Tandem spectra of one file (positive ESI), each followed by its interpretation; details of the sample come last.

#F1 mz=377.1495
377.149 30.7 <C17H21N4O6+ precursor>,
359.138 4.3 <C17H19N4O5+>,
244.093 14.9,
243.090 100.0 <C12H11N4O2+ from *n1c2nc(=O)[nH]c(=O)c-2nc2cc(C)c(C)cc21>,
216.078 8.6 <C11H10N3O2+>,
200.083 7.5 <C11H10N3O+>,
198.069 6.6,
172.089 20.5
Annotation: C17H20N4O6, seen as [M+H]+; assigned to Riboflavin, Cc1cc2nc3c(=O)[nH]c(=O)nc-3n(CC(O)C(O)C(O)CO)c2cc1C. Class: Pteridines and derivatives. tR 3.1 min.
Chance of each structure for C17H20N4O6 [M+H]+: Riboflavin, Cc1cc2nc3c(=O)[nH]c(=O)nc-3n(CC(O)C(O)C(O)CO)c2cc1C: 0.95; other: 0.05

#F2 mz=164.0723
164.072 100.0 <C9H10NO2+ precursor>,
146.062 43.5 <C9H8NO+>,
144.046 9.2,
134.061 11.0 <C8H8NO+>,
123.065 11.5,
122.062 95.6 <C7H8NO+>,
119.050 24.2 <C8H7O+>,
118.066 50.7 <C8H8N+>,
117.058 14.0,
116.052 15.3 <C8H6N+>,
104.050 28.5 <C7H6N+>,
103.056 10.2 <C8H7+>,
94.067 42.1 <C6H8N+>,
91.055 35.8 <C7H7+>
Annotation: Ion C9H10NO2+, likely [M+H]+ of C9H9NO2; structure open. tR 3.1 min.
Chance of each structure for C9H9NO2 [M+H]+: O=C1CCc2cccc(O)c2N1: 0.25; 5-hydroxy-3,4-dihydro-2(1h)-quinolinone, O=C1CCc2c(O)cccc2N1: 0.11; O=C1CCc2cc(O)ccc2N1: 0.06; other: 0.58

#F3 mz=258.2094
258.209 32.6 <C14H28NO3+ precursor>,
241.201 12.3,
240.198 100.0 <C14H26NO2+>,
223.191 7.0,
222.188 45.4 <C14H24NO+>,
95.087 6.1,
81.071 6.0 <C6H9+>
Annotation: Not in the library, but it fragments like swainsonine (OC1CN2CCCC(O)C2C1O) offset by +84.0939 = +C6H12. (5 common, 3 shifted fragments) So [M+H]+ of C14H27NO3. Treat the relationship as a lead only. tR 3.2 min.

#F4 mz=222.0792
163.062 8.5,
162.057 100.0 <C9H8NO2+>,
144.047 28.4 <C9H6NO+>,
134.061 13.2 <C8H8NO+>,
116.051 9.6 <C8H6N+>
Annotation: Ion C11H12NO4+, likely [M+H]+ of C11H11NO4; structure open. Class: Indoles and derivatives. tR 3.3 min.
Chance of each structure for C11H11NO4 [M+H]+: 3,5-dihydroxy-3-(2-oxopropyl)-1H-indol-2-one, CC(=O)CC1(O)C(=O)Nc2ccc(O)cc21: 0.22; Methyl 5-hydroxyoxindole-3-acetate, COC(=O)CC1C(=O)Nc2ccc(O)cc21: 0.16; (7-hydroxy-2-oxo-3,4-dihydro-1H-quinolin-3-yl) acetate, CC(=O)OC1Cc2ccc(O)cc2NC1=O: 0.03; other: 0.59

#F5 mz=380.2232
188.150 8.5,
187.147 100.0 <C9H19N2O2+>,
143.120 7.6 <C7H15N2O+>,
142.124 18.7 <C8H16NO+>,
120.082 8.9 <C8H10N+>,
101.072 11.6 <C4H9N2O+>,
86.098 18.2 <C5H12N+>
Annotation: Ion C19H30N3O5+, likely [M+H]+ of C19H29N3O5; structure open. Class: Polypeptides. tR 3.4 min.
Chance of each structure for C19H29N3O5 [M+H]+: Thr-Ile-Phe, CCC(C)C(NC(=O)C(N)C(C)O)C(=O)NC(Cc1ccccc1)C(=O)O: 0.44; Thr-Leu-Phe, CC(C)CC(NC(=O)C(N)C(C)O)C(=O)NC(Cc1ccccc1)C(=O)O: 0.07; other: 0.49

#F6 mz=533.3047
400.228 6.5,
271.171 10.4 <C18H23O2+>,
264.146 10.1,
263.143 65.5,
254.161 7.8,
253.159 58.7 <C18H21O+>,
243.174 24.4,
226.167 12.0,
225.164 100.0 <C17H21+>,
130.088 19.5 <C6H12NO2+>,
120.083 30.8 <C8H10N+>,
116.073 33.3 <C5H10NO2+>,
112.077 18.7 <C6H10NO+>,
86.098 9.9 <C5H12N+>
Annotation: Ion C27H41N4O7+, likely [M+H]+ of C27H40N4O7; structure open. tR 3.6 min.

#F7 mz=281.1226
281.125 18.0,
263.110 23.9 <C18H15O2+>,
239.109 25.8 <C16H15O2+>,
217.104 7.5 <C17H13+>,
187.079 12.0,
162.064 11.4,
161.062 70.8 <C10H9O2+>,
159.081 7.8 <C11H11O+>,
145.067 41.8 <C10H9O+>,
133.066 22.2 <C9H9O+>,
108.056 13.7,
107.051 100.0 <C7H7O+>,
91.056 7.0 <C7H7+>,
77.040 8.7 <C6H5+>
Annotation: Composition C18H17O3+; not identified further. tR 3.7 min.
Chance of each structure for C18H16O3 [M+H]+: CC1c2cc(C=CC=O)ccc2OC1c1ccc(O)cc1: 0.39; Oc1ccc(C2Oc3ccc(O)cc3C3=CCCC32)cc1: 0.05; other: 0.56

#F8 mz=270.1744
177.130 49.0 <C12H17O+>,
159.119 29.6 <C12H15+>,
153.129 51.7 <C10H17O+>,
151.114 38.3 <C10H15O+>,
149.135 67.6,
135.119 96.1 <C10H15+>,
133.103 89.1 <C10H13+>,
131.087 33.9 <C10H11+>,
107.087 73.7 <C8H11+>,
105.072 35.0 <C8H9+>,
93.072 100.0 <C7H9+>,
91.056 43.5 <C7H7+>,
83.051 24.9 <C5H7O+>,
79.056 36.2 <C6H7+>
Annotation: Composition C14H24NO4+; not identified further. Class: Carboxylic acids and derivatives. tR 3.8 min.

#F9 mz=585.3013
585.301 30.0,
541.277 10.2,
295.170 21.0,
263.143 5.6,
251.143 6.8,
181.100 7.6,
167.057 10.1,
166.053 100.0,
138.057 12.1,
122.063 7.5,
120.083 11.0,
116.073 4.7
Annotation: No annotation. tR 3.8 min.

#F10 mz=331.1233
295.101 38.5 <C18H15O4+>,
277.090 37.6 <C18H13O3+>,
268.110 21.4,
267.106 100.0 <C17H15O3+>,
253.089 18.4 <C16H13O3+>,
249.095 67.8 <C17H13O2+>,
239.112 15.5,
231.084 22.8 <C17H11O+>,
225.095 65.7,
221.099 37.0 <C16H13O+>,
207.084 21.3,
173.063 16.6,
145.068 12.2,
107.051 32.7 <C7H7O+>
Annotation: Ion C18H19O6+, likely [M+H]+ of C18H18O6; structure open. tR 3.9 min.

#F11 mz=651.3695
500.283 26.0,
482.272 33.0,
452.261 32.7 <C19H38N3O9+>,
405.207 26.0 <C21H29N2O6+>,
387.197 62.8,
377.213 39.4 <C20H29N2O5+>,
369.186 56.3,
359.202 100.0,
341.192 79.8,
339.175 45.9,
311.180 64.4,
282.138 35.0,
264.127 68.9,
229.158 27.5
Annotation: Ion C32H51N4O10+, likely [M+H]+ of C32H50N4O10; structure open. Class: Carboxylic acids and derivatives. tR 3.9 min.
Chance of each structure for C32H50N4O10 [M+H]+: CC(C)CC(NC(=O)C(Cc1ccccc1)NCC(=O)C(O)C(O)C(O)CO)C(=O)NC(CC(C)C)C(=O)N1CCCC1C(=O)O (in silico): 0.18; other: 0.82

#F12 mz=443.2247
267.175 17.6 <C19H23O+>,
250.148 12.7,
178.061 11.5,
177.057 100.0 <C10H9O3+>,
149.062 4.4 <C9H9O2+>,
146.035 4.7,
145.031 38.4 <C9H5O2+>,
137.062 6.1,
117.036 5.3 <C8H5O+>
Annotation: Composition C24H31N2O6+; not identified further. Class: Cinnamic acids and derivatives. tR 4.1 min.

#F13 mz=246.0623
246.062 23.0 <C13H12NO2S+ precursor>,
229.053 12.0,
228.051 100.0 <C13H10NOS+>,
213.080 17.0,
212.074 46.5 <C13H10NO2+>,
204.051 37.8,
198.057 10.5 <C12H8NO2+>,
194.064 10.2,
184.079 16.4,
182.062 23.1,
176.055 12.8 <C10H10NS+>,
173.087 10.4,
160.077 9.9 <C10H10NO+>,
159.083 9.7 <C11H11O+>
Annotation: Ion C13H12NO2S+, likely [M+H]+ of C13H11NO2S; structure open. tR 4.3 min.

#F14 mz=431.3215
413.311 28.9 <C27H41O3+>,
396.305 28.7,
395.299 100.0 <C27H39O2+>,
271.209 39.6 <C19H27O+>,
253.199 69.6 <C19H25+>,
221.156 33.5 <C14H21O2+>,
216.109 29.9,
211.150 43.8 <C16H19+>,
173.136 32.1,
159.119 55.2 <C12H15+>,
157.102 29.6 <C12H13+>,
147.119 44.8,
133.103 33.2 <C10H13+>,
95.086 37.9 <C7H11+>
Annotation: Composition C27H43O4+; not identified further. tR 4.6 min.

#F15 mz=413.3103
411.239 44.3,
395.299 100.0 <C27H39O2+>,
270.202 45.1,
255.214 38.9 <C19H27+>,
253.198 87.9 <C19H25+>,
211.151 34.3 <C16H19+>,
177.056 37.0 <C10H9O3+>,
173.134 35.4 <C13H17+>,
161.134 35.3 <C12H17+>,
159.118 48.1 <C12H15+>,
147.118 30.3 <C11H15+>,
141.093 35.6 <C8H13O2+>,
121.102 30.5 <C9H13+>,
95.087 35.5 <C7H11+>
Annotation: Composition C27H41O3+; not identified further. tR 4.6 min.

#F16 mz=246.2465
246.246 100.0 <C14H32NO2+ precursor>,
229.240 3.0,
228.235 22.5 <C14H30NO+>,
202.217 1.4 <C12H28NO+>,
184.210 3.2,
147.119 1.2,
131.087 1.7,
123.083 2.7,
121.102 1.6 <C9H13+>,
106.088 11.2,
102.093 4.9,
88.077 20.1,
81.072 1.7 <C6H9+>,
70.067 3.6
Annotation: Composition C14H32NO2+; not identified further. tR 4.7 min.

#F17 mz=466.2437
279.173 16.8,
273.167 14.8,
253.158 11.8,
226.166 14.5,
225.163 100.0,
209.132 10.6,
182.140 8.7,
181.136 64.6 <C10H17N2O+>,
169.136 28.4 <C9H17N2O+>,
160.081 13.1 <C7H14NOS+>,
126.129 8.4 <C8H16N+>,
124.114 13.5 <C8H14N+>,
112.077 20.0 <C6H10NO+>,
86.098 29.8 <C5H12N+>
Annotation: Ion C23H36N3O5S+, likely [M+H]+ of C23H35N3O5S; structure open. tR 4.8 min.

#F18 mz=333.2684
279.235 53.8 <C18H31O2+>,
261.225 58.6 <C18H29O+>,
161.134 26.8 <C12H17+>,
159.119 26.0 <C12H15+>,
135.119 58.3 <C10H15+>,
133.103 29.5 <C10H13+>,
123.118 32.6 <C9H15+>,
121.103 55.5 <C9H13+>,
109.103 79.1 <C8H13+>,
107.087 55.3 <C8H11+>,
95.087 100.0 <C7H11+>,
93.072 57.1 <C7H9+>,
91.055 25.8 <C7H7+>,
81.072 59.2 <C6H9+>
Annotation: Ion C18H37O5+, likely [M+H]+ of C18H36O5; structure open. Class: Fatty Acyls. tR 4.8 min.

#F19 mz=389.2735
389.274 100.0 <C24H37O4+ precursor>,
371.262 51.3 <C24H35O3+>,
353.252 65.4 <C24H33O2+>,
335.242 35.3 <C24H31O+>,
175.114 37.8 <C12H15O+>,
159.119 44.7 <C12H15+>,
157.103 30.2 <C12H13+>,
147.118 42.6 <C11H15+>,
145.104 29.6 <C11H13+>,
135.118 42.5 <C10H15+>,
133.103 31.7 <C10H13+>,
121.103 29.7 <C9H13+>,
119.086 27.8 <C9H11+>,
107.087 26.3 <C8H11+>
Annotation: Composition C24H37O4+; not identified further. Class: Steroids and steroid derivatives. tR 5.3 min.

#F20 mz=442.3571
442.358 100.0 <C25H48NO5+ precursor>,
189.131 7.8,
163.151 4.8 <C12H19+>,
161.134 7.7 <C12H17+>,
149.098 20.1 <C10H13O+>,
147.118 6.3 <C11H15+>,
144.103 13.8 <C7H14NO2+>,
123.042 6.8,
121.103 6.4 <C9H13+>,
109.100 5.2 <C8H13+>,
105.071 5.4 <C8H9+>,
95.087 8.0 <C7H11+>,
85.030 56.9 <C4H5O2+>,
81.072 5.9 <C6H9+>
Annotation: CAR 18:1;O, C25H47NO5, [M+H]+; acylcarnitine by its class-specific fragments. tR 5.6 min.

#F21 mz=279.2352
161.134 31.1 <C12H17+>,
147.120 24.3,
145.102 19.4 <C11H13+>,
135.118 26.1 <C10H15+>,
133.102 31.8 <C10H13+>,
121.103 42.2 <C9H13+>,
109.103 53.2 <C8H13+>,
107.086 38.6 <C8H11+>,
105.071 46.9 <C8H9+>,
95.087 100.0 <C7H11+>,
93.070 49.2 <C7H9+>,
91.056 36.7 <C7H7+>,
81.071 94.6 <C6H9+>,
79.055 28.9 <C6H7+>
Annotation: Composition C18H31O2+; not identified further. Class: Fatty Acyls. tR 5.7 min.

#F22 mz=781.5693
392.292 12.8,
391.288 46.0 <C24H39O4+>,
375.285 4.4,
374.281 26.3,
373.277 100.0 <C24H37O3+>,
357.279 6.0 <C24H37O2+>,
356.271 22.3,
355.267 91.8 <C24H35O2+>,
338.259 5.6,
337.257 20.4,
310.265 15.3,
309.261 54.2 <C23H33+>
Annotation: Composition C48H77O8+; not identified further. tR 5.8 min.

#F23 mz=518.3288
518.326 14.8 <C26H49NO7P+ precursor>,
185.079 7.1,
184.075 100.0,
125.002 8.0 <C2H6O4P+>,
104.108 21.4 <C5H14NO+>,
86.097 7.9 <C5H12N+>
Annotation: Lipid: LPC 18:3 (C26H48NO7P, [M+H]+). tR 6.2 min.

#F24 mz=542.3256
542.324 15.6 <C26H50NNaO7P+ precursor>,
485.256 4.2,
484.255 28.9,
483.252 100.0 <C23H41NaO7P+>,
337.276 11.6,
184.075 63.3,
146.983 17.8,
104.108 49.9 <C5H14NO+>,
86.097 6.6 <C5H12N+>
Annotation: Ion C26H50NNaO7P+, likely [M+Na]+ of C26H50NO7P; structure open. Class: Glycerophospholipids. tR 6.4 min.

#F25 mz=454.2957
314.279 28.7,
313.277 100.0 <C19H37O3+>,
282.281 11.8 <C18H36NO+>,
239.237 5.3 <C16H31O+>,
216.064 4.5,
173.021 6.0 <C3H10O6P+>,
155.011 38.9 <C3H8O5P+>,
149.095 7.8 <C10H13O+>,
123.118 4.1 <C9H15+>,
123.043 11.7 <C7H7O2+>,
107.087 4.6 <C8H11+>,
98.985 21.0 <H4O4P+>,
95.086 5.3 <C7H11+>
Annotation: Fragments are those of a lysophosphatidylethanolamine. Mass fits LPE 16:0, C21H44NO7P, as [M+H]+. tR 6.5 min.

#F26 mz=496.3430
496.343 13.2 <C24H51NO7P+ precursor>,
478.332 4.1 <C24H49NO6P+>,
313.276 4.7 <C19H37O3+>,
185.078 6.4,
184.075 100.0,
125.001 7.2 <C2H6O4P+>,
104.108 23.3 <C5H14NO+>,
86.097 5.6 <C5H12N+>
Annotation: Fragments are those of a lysophosphatidylcholine. Mass fits LPC 16:0, C24H50NO7P, as [M+H]+. tR 6.6 min.

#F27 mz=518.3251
518.324 14.0 <C24H50NNaO7P+ precursor>,
460.253 26.6,
459.251 100.0 <C21H41NaO7P+>,
313.277 18.6 <C19H37O3+>,
184.075 12.5,
146.982 22.4 <C2H5NaO4P+>,
104.108 37.5 <C5H14NO+>,
86.096 5.3 <C5H12N+>
Annotation: Level 3: C24H50NO7P | [M+Na]+ | LPC 16:0 or isomer. Class: lysophosphatidylcholine. tR 6.6 min.

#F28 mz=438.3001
438.300 7.5 <C21H45NO6P+ precursor>,
420.289 4.6 <C21H43NO5P+>,
364.264 7.3,
285.299 4.7,
284.296 24.6 <C18H38NO+>,
267.290 21.0,
266.286 100.0 <C18H36N+>,
155.012 7.0,
84.082 4.1 <C5H10N+>
Annotation: C21H44NO6P, [M+H]+: LPE O-16:1 or an isomer (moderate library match). Belongs to ether lysophosphatidylethanolamine. tR 6.7 min.

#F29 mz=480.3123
340.295 24.4,
339.292 100.0 <C21H39O3+>,
313.275 79.6 <C19H37O3+>,
308.294 14.0 <C20H38NO+>,
237.115 9.2 <C13H17O4+>,
193.086 10.3 <C11H13O3+>,
181.086 10.8 <C10H13O3+>,
165.092 24.2 <C10H13O2+>,
155.012 16.6,
149.097 39.4 <C10H13O+>,
123.043 13.0 <C7H7O2+>,
98.985 14.0 <H4O4P+>,
97.066 8.8 <C6H9O+>,
95.086 12.1 <C7H11+>
Annotation: Level 3: LPE 18:1 | C23H46NO7P | [M+H]+. tR 6.7 min.

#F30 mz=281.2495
147.118 49.1 <C11H15+>,
135.117 36.9 <C10H15+>,
133.102 65.3 <C10H13+>,
121.102 44.1 <C9H13+>,
119.087 43.9 <C9H11+>,
109.102 73.3 <C8H13+>,
107.087 35.9 <C8H11+>,
105.071 41.7 <C8H9+>,
97.102 41.7 <C7H13+>,
95.086 100.0 <C7H11+>,
93.071 40.5 <C7H9+>,
83.087 39.7 <C6H11+>,
81.071 77.5 <C6H9+>,
79.055 32.5 <C6H7+>
Annotation: Composition C18H33O2+; not identified further. Class: Fatty Acyls. tR 6.7 min.

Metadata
Source: Mus musculus
MS platform: maXis
Preparation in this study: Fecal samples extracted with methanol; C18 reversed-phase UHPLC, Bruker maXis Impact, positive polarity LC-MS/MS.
Extract: methanol
Material: feces
Method: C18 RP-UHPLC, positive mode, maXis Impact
Study: SEED Mouse Fecal
Repository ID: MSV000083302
